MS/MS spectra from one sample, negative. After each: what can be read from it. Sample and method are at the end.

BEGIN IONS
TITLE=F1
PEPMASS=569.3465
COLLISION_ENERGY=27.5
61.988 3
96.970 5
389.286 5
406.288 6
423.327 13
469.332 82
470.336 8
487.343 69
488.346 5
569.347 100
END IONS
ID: No annotation.

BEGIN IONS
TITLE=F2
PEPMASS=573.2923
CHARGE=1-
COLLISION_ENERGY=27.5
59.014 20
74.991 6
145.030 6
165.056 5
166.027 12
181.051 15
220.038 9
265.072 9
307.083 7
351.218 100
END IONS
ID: The ion is C28H45O12-.
Annotated peaks: 351.218 C20H31O5-; 307.083 C15H15O7-; 265.072 C13H13O6-; 181.051 C9H9O4-; 166.027 C8H6O4-•; 165.056 C9H9O3-; 145.030 C9H5O2-; 59.014 C2H3O2-

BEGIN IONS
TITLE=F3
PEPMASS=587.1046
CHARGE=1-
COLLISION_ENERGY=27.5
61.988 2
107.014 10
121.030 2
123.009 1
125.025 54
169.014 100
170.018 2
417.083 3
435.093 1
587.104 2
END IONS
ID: C27H23O15-; most likely C27H24O15 as [M-H]-. No structure assigned.
Annotated peaks: 587.104 precursor; 169.014 C7H5O5-; 125.025 C6H5O3-

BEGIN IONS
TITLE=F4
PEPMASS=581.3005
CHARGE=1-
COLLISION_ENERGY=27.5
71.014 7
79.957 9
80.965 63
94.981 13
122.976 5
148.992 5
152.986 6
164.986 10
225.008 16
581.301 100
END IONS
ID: C27H49O11S-; most likely C27H50O11S as [M-H]-. No structure assigned. Class: Glycerolipids.
Annotated peaks: 581.301 precursor; 225.008 C6H9O7S-; 164.986 C4H5O5S-; 152.986 C3H5O5S-; 148.992 C4H5O4S-; 122.976 C2H3O4S-; 94.981 CH3O3S-; 80.965 HO3S-; 71.014 C3H3O2-

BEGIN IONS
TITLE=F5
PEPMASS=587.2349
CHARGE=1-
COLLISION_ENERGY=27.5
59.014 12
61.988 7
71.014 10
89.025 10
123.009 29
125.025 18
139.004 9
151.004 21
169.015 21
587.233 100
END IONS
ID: The ion is C27H39O14-.
Annotated peaks: 587.233 precursor; 169.015 C7H5O5-; 125.025 C6H5O3-; 89.025 C3H5O3-; 71.014 C3H3O2-; 59.014 C2H3O2-

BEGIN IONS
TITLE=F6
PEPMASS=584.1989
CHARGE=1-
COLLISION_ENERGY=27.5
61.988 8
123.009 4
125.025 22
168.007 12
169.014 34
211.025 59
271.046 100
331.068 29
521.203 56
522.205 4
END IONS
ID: The ion is C26H34NO14-.
Annotated peaks: 331.068 C13H15O10-; 271.046 C11H11O8-; 211.025 C9H7O6-; 169.014 C7H5O5-; 168.007 C7H4O5-•; 125.025 C6H5O3-

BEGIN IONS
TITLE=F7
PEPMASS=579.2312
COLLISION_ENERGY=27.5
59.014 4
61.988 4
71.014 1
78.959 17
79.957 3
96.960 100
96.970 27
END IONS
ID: Unknown.

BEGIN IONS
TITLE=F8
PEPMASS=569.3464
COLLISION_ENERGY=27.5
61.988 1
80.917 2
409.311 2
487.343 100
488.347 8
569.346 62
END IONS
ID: No annotation.

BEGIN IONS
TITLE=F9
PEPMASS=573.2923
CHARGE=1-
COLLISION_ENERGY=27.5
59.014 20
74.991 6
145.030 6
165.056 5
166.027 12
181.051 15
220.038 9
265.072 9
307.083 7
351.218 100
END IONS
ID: The ion is C28H45O12-.
Annotated peaks: 351.218 C20H31O5-; 307.083 C15H15O7-; 265.072 C13H13O6-; 181.051 C9H9O4-; 166.027 C8H6O4-•; 165.056 C9H9O3-; 145.030 C9H5O2-; 59.014 C2H3O2-

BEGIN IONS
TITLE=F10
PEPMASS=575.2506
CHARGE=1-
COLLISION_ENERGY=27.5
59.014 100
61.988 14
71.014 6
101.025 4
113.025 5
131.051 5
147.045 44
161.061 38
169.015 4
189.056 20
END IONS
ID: The ion is C30H39O11-. Class: Prenol lipids.
Annotated peaks: 189.056 C11H9O3-; 161.061 C10H9O2-; 147.045 C9H7O2-; 131.051 C9H7O-; 113.025 C5H5O3-; 71.014 C3H3O2-; 59.014 C2H3O2-

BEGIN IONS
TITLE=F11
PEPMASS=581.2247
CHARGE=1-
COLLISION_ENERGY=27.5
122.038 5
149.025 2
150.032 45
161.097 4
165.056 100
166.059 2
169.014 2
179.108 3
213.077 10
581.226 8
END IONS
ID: Best ion formula, uncertain: C28H37O13-.
Annotated peaks: 581.226 precursor; 213.077 C10H13O5-; 165.056 C9H9O3-; 161.097 C11H13O-; 150.032 C8H6O3-•

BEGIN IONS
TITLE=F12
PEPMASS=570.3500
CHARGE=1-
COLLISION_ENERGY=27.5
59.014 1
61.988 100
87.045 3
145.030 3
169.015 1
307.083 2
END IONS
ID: Formula only (level 4): ion C26H52NO12-; adduct uncertain.

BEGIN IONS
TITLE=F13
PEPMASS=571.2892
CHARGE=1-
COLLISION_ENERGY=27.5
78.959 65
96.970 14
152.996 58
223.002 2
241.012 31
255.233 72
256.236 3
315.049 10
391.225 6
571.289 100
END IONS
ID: Lipid: LPI 16:0 (C25H49O12P, [M-H]-). The spectrum gives chain length, not branching or attachment site.
Annotated peaks: 571.289 precursor; 391.225 C19H36O6P- (C6H12O6 lost); 315.049 C9H16O10P-; 255.233 C16H31O2-; 241.012 C6H10O8P-; 152.996 C3H6O5P-; 96.970 H2O4P-; 78.959 O3P-

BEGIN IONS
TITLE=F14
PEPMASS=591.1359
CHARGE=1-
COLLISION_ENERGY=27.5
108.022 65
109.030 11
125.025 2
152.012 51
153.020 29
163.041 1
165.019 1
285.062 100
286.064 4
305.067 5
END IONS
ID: Best ion formula, uncertain: C27H27O15-.
Annotated peaks: 305.067 C15H13O7-; 285.062 C12H13O8-; 153.020 C7H5O4-; 152.012 C7H4O4-•; 109.030 C6H5O2-; 108.022 C6H4O2-•

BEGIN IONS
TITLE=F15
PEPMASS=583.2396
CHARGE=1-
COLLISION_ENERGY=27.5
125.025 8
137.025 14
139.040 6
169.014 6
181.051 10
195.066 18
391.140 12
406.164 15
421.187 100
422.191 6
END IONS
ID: C28H39O13-; most likely C28H40O13 as [M-H]-. No structure assigned. Class: Lignan glycosides.
Annotated peaks: 421.187 C22H29O8- (C6H10O5 lost); 406.164 C21H26O8-•; 391.140 C20H23O8- (C8H16O5 lost); 195.066 C10H11O4-; 181.051 C9H9O4-; 169.014 C7H5O5-; 139.040 C7H7O3-; 137.025 C7H5O3-; 125.025 C6H5O3-

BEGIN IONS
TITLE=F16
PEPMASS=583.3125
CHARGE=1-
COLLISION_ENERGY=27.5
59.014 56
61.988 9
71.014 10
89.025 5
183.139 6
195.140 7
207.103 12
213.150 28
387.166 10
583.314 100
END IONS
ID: Best ion formula, uncertain: C30H47O11-.
Annotated peaks: 583.314 precursor; 387.166 C18H27O9- (C12H20O2 lost); 213.150 C12H21O3-; 207.103 C12H15O3-; 195.140 C12H19O2-; 183.139 C11H19O2-; 89.025 C3H5O3-; 71.014 C3H3O2-; 59.014 C2H3O2-

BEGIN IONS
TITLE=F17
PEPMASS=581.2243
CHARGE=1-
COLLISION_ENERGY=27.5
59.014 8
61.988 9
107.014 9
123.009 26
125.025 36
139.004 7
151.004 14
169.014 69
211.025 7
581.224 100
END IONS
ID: The ion is C28H37O13-.
Annotated peaks: 581.224 precursor; 211.025 C9H7O6-; 169.014 C7H5O5-; 125.025 C6H5O3-; 59.014 C2H3O2-

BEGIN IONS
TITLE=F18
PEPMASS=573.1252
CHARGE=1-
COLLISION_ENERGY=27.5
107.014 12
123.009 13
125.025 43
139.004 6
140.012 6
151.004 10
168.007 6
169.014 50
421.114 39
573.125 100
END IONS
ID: C27H25O14-; most likely C27H26O14 as [M-H]-. No structure assigned.
Annotated peaks: 573.125 precursor; 421.114 C20H21O10- (C7H4O4 lost); 169.014 C7H5O5-; 168.007 C7H4O5-•; 140.012 C6H4O4-•; 125.025 C6H5O3-

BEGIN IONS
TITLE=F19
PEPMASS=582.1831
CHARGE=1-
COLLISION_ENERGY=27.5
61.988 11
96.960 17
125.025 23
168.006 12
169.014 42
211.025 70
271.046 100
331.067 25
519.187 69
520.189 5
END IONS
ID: Best ion formula, uncertain: C26H32NO14-.
Annotated peaks: 331.067 C13H15O10-; 271.046 C11H11O8-; 211.025 C9H7O6-; 169.014 C7H5O5-; 168.006 C7H4O5-•; 125.025 C6H5O3-

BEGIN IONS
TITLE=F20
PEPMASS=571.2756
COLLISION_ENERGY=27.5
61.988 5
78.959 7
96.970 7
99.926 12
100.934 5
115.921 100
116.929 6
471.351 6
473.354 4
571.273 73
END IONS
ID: No annotation.

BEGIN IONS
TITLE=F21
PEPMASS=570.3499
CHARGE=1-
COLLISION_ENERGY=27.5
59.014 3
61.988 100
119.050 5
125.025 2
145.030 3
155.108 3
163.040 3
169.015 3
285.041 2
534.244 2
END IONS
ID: Precursor ion composition C26H52NO12-; no structure assigned.
Annotated peaks: 119.050 C8H7O-

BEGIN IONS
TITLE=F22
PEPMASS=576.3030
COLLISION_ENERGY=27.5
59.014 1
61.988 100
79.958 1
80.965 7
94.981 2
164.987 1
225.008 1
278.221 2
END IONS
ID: Unknown.

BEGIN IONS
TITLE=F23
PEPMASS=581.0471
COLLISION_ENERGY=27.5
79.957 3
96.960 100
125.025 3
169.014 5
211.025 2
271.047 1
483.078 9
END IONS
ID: No annotation.

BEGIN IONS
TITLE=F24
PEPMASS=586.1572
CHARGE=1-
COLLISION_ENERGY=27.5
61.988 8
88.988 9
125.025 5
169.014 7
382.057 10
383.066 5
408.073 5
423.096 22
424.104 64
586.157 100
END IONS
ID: The ion is best explained as C28H28NO13-.
Annotated peaks: 586.157 precursor; 424.104 C22H18NO8- (C6H10O5 lost); 423.096 C22H17NO8-•; 408.073 C21H14NO8- (C7H14O5 lost); 382.057 C19H12NO8-; 169.014 C7H5O5-; 125.025 C6H5O3-; 88.988 C2HO4-

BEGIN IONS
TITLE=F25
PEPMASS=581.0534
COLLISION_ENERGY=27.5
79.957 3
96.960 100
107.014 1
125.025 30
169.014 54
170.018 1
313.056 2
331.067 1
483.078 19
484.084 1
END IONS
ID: Unknown.

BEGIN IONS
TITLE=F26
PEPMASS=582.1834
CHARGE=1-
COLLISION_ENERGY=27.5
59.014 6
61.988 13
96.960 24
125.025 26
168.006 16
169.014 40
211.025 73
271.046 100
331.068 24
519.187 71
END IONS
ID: Best ion formula, uncertain: C26H32NO14-.
Annotated peaks: 331.068 C13H15O10-; 271.046 C11H11O8-; 211.025 C9H7O6-; 169.014 C7H5O5-; 168.006 C7H4O5-•; 125.025 C6H5O3-; 59.014 C2H3O2-

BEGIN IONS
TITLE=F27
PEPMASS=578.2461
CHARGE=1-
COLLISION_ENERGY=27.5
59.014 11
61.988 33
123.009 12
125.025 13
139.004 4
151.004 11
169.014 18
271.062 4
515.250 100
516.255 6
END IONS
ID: The ion is best explained as C25H40NO14-.
Annotated peaks: 271.062 C15H11O5-; 169.014 C7H5O5-; 125.025 C6H5O3-; 59.014 C2H3O2-

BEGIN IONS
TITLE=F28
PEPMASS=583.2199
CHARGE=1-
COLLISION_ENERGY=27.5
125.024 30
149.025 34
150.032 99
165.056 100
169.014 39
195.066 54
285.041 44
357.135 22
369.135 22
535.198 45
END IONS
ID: The ion is C31H35O11-.
Annotated peaks: 535.198 C30H31O9- (CH4O2 lost); 369.135 C21H21O6-; 357.135 C20H21O6-; 285.041 C15H9O6-; 195.066 C10H11O4-; 169.014 C7H5O5-; 165.056 C9H9O3-; 150.032 C8H6O3-•; 149.025 C8H5O3-; 125.024 C6H5O3-

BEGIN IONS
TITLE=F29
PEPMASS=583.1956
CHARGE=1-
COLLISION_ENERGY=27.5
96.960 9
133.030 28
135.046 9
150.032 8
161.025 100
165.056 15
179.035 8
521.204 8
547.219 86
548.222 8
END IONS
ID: C28H36ClO11-; most likely C28H36O11 as [M+Cl]-. No structure assigned.
Possible structures for C28H36O11 [M+Cl]- (probability): CC1=CC(=O)CC(C)(C)C1(O)C=CC(C)OC1OC(COC(=O)C=Cc2ccc(O)c(O)c2)C(O)C(O)C1O 0.18; CC(=O)C=CC1=C(C)C(O)C(OC2OC(COC(=O)C=Cc3ccc(O)c(O)c3)C(O)C(O)C2O)CC1(C)C 0.14; other 0.68
Annotated peaks: 547.219 C28H35O11- (HCl lost); 521.204 C26H33O11- (C2H3Cl lost); 179.035 C9H7O4-; 165.056 C9H9O3-; 161.025 C9H5O3-; 135.046 C8H7O2-; 133.030 C8H5O2-

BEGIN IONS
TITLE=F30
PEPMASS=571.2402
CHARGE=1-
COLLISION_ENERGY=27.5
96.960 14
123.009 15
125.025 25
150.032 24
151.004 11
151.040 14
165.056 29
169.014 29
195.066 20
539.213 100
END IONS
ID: Best ion formula, uncertain: C27H39O13-.
Annotated peaks: 539.213 C26H35O12- (CH4O lost); 195.066 C10H11O4-; 169.014 C7H5O5-; 165.056 C9H9O3-; 151.040 C8H7O3-; 150.032 C8H6O3-•; 125.025 C6H5O3-

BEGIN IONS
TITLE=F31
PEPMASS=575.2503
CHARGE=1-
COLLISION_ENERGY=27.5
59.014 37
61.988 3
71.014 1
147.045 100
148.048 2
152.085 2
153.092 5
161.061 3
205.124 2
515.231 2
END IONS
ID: The ion is C30H39O11-.
Annotated peaks: 153.092 C9H13O2-; 147.045 C9H7O2-; 59.014 C2H3O2-

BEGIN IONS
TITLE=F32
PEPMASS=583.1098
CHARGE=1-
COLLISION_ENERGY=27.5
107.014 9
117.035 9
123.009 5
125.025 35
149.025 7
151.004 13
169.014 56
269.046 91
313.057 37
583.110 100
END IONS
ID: The ion is C28H23O14-.
Annotated peaks: 583.110 precursor; 313.057 C13H13O9-; 269.046 C15H9O5-; 169.014 C7H5O5-; 149.025 C8H5O3-; 125.025 C6H5O3-; 117.035 C8H5O-

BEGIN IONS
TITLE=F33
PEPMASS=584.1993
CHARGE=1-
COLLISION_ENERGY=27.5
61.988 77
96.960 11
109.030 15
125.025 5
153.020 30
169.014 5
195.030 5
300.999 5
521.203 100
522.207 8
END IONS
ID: Precursor ion composition C26H34NO14-; no structure assigned.
Annotated peaks: 195.030 C9H7O5-; 169.014 C7H5O5-; 153.020 C7H5O4-; 125.025 C6H5O3-; 109.030 C6H5O2-

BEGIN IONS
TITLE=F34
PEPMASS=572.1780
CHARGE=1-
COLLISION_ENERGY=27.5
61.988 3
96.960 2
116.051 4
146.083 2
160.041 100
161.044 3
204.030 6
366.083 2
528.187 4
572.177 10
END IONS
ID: Formula only (level 4): C28H31NO12, [M-H]-.
Annotated peaks: 572.177 precursor; 204.030 C10H6NO4-; 160.041 C9H6NO2-

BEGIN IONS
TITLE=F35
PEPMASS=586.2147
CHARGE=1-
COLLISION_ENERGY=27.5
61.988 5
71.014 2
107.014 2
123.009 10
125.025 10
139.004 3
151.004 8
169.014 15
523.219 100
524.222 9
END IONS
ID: Precursor ion composition C26H36NO14-; no structure assigned.
Annotated peaks: 169.014 C7H5O5-; 125.025 C6H5O3-

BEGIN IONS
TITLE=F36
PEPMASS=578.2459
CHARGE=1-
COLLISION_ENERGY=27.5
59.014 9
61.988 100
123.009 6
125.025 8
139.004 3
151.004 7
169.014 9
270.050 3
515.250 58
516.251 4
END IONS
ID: Precursor ion composition C25H40NO14-; no structure assigned.
Annotated peaks: 169.014 C7H5O5-; 125.025 C6H5O3-; 59.014 C2H3O2-

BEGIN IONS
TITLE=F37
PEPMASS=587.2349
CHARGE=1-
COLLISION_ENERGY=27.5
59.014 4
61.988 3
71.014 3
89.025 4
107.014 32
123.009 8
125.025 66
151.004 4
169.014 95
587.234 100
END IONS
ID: The ion is C27H39O14-.
Annotated peaks: 587.234 precursor; 169.014 C7H5O5-; 125.025 C6H5O3-

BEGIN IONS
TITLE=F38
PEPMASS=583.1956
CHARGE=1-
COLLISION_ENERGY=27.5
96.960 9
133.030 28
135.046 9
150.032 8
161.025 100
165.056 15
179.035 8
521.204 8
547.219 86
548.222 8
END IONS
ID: C28H36ClO11-; most likely C28H36O11 as [M+Cl]-. No structure assigned.
Possible structures for C28H36O11 [M+Cl]- (probability): CC1=CC(=O)CC(C)(C)C1(O)C=CC(C)OC1OC(COC(=O)C=Cc2ccc(O)c(O)c2)C(O)C(O)C1O 0.18; CC(=O)C=CC1=C(C)C(O)C(OC2OC(COC(=O)C=Cc3ccc(O)c(O)c3)C(O)C(O)C2O)CC1(C)C 0.14; other 0.68
Annotated peaks: 547.219 C28H35O11- (HCl lost); 521.204 C26H33O11- (C2H3Cl lost); 179.035 C9H7O4-; 165.056 C9H9O3-; 161.025 C9H5O3-; 135.046 C8H7O2-; 133.030 C8H5O2-

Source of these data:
Source given for the study: Punica granatum
MS platform: Q Exactive
Dataset: Reference metabolome of Punica granatum, several tissues, redundant spectra removed
